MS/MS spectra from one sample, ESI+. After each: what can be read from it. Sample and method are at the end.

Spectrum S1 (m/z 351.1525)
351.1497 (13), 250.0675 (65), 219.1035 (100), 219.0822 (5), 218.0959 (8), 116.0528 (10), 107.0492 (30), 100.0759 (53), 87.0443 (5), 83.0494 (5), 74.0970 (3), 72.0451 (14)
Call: Ion C21H23N2OS+, likely [M+H]+ of C21H22N2OS; structure open. Confidence 0.96. Observed at 4611 s.
Annotated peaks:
  72.0451: C3H6NO+
  83.0494: C5H7O+
  100.0759: C5H10NO+
  107.0492: C7H7O+
  116.0528: C5H10NS+
  218.0959: C16H12N+
  219.0822: C13H15OS+
  219.1035: C16H13N+•
  250.0675: C16H12NS+
  351.1497: precursor

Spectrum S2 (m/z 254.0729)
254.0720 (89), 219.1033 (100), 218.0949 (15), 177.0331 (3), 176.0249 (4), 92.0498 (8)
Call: Ion C16H13ClN+, likely [M+H]+ of C16H12ClN; structure open. Likely class: Naphthalenes. Confidence 1.00. Observed at 4614 s.
Annotated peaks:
  92.0498: C6H6N+
  176.0249: C10H7ClN+ loss of C6H6
  218.0949: C16H12N+ loss of HCl
  219.1033: C16H13N+•
  254.0720: precursor
Chance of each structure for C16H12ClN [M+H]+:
  Clc1ccc(Nc2ccccc2)c2ccccc12 (in silico) (0.10)
  something else (0.90)

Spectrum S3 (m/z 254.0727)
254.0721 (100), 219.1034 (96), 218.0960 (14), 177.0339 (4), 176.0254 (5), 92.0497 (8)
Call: Ion C16H13ClN+, likely [M+H]+ of C16H12ClN; structure open. Likely class: Naphthalenes. Confidence 1.00. Observed at 4613 s.
Annotated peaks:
  92.0497: C6H6N+
  176.0254: C10H7ClN+ loss of C6H6
  218.0960: C16H12N+ loss of HCl
  219.1034: C16H13N+•
  254.0721: precursor
Chance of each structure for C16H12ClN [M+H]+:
  Clc1ccc(Nc2ccccc2)c2ccccc12 (in silico) (0.10)
  something else (0.90)

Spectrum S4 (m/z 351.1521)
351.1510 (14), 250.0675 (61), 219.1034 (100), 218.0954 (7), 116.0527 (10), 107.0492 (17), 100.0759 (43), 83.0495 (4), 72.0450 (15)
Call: Ion C21H23N2OS+, likely [M+H]+ of C21H22N2OS; structure open. Confidence 0.96. Observed at 4614 s.
Annotated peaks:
  72.0450: C3H6NO+
  100.0759: C5H10NO+
  107.0492: C7H7O+
  116.0527: C5H10NS+
  218.0954: C16H12N+
  219.1034: C16H13N+•
  250.0675: C16H12NS+
  351.1510: precursor

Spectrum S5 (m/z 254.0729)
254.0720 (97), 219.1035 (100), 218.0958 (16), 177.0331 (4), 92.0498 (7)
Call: Ion C16H13ClN+, likely [M+H]+ of C16H12ClN; structure open. Likely class: Naphthalenes. Confidence 1.00. Observed at 4610 s.
Annotated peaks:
  92.0498: C6H6N+
  218.0958: C16H12N+ loss of HCl
  219.1035: C16H13N+•
  254.0720: precursor
Chance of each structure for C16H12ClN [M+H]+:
  Clc1ccc(Nc2ccccc2)c2ccccc12 (in silico) (0.10)
  something else (0.90)

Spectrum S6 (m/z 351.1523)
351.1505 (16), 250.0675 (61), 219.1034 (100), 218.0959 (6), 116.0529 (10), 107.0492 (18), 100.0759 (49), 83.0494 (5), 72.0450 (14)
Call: Ion C21H23N2OS+, likely [M+H]+ of C21H22N2OS; structure open. Confidence 0.96. Observed at 4613 s.
Annotated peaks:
  72.0450: C3H6NO+
  83.0494: C5H7O+
  100.0759: C5H10NO+
  107.0492: C7H7O+
  116.0529: C5H10NS+
  218.0959: C16H12N+
  219.1034: C16H13N+•
  250.0675: C16H12NS+
  351.1505: precursor

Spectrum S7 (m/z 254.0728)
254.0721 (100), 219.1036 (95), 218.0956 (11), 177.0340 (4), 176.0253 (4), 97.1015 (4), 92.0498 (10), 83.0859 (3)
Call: Ion C16H13ClN+, likely [M+H]+ of C16H12ClN; structure open. Likely class: Naphthalenes. Confidence 0.99. Observed at 4612 s.
Annotated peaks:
  92.0498: C6H6N+
  176.0253: C10H7ClN+ loss of C6H6
  218.0956: C16H12N+ loss of HCl
  219.1036: C16H13N+•
  254.0721: precursor
Chance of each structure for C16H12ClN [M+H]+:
  Clc1ccc(Nc2ccccc2)c2ccccc12 (in silico) (0.10)
  something else (0.90)

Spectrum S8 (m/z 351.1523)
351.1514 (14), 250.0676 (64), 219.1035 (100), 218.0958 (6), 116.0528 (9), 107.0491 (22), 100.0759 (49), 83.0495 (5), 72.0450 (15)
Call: Ion C21H23N2OS+, likely [M+H]+ of C21H22N2OS; structure open. Confidence 0.96. Observed at 4612 s.
Annotated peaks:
  72.0450: C3H6NO+
  83.0495: C5H7O+
  100.0759: C5H10NO+
  107.0491: C7H7O+
  116.0528: C5H10NS+
  218.0958: C16H12N+
  219.1035: C16H13N+•
  250.0676: C16H12NS+
  351.1514: precursor

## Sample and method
Source: Streptomyces coelicolor
Acquired on: Diones UltiMate 3000
Preparation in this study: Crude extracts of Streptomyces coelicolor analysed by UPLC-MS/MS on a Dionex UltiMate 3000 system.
Dataset: Streptomyces data August 2019
Tags: Streptomyces
MassIVE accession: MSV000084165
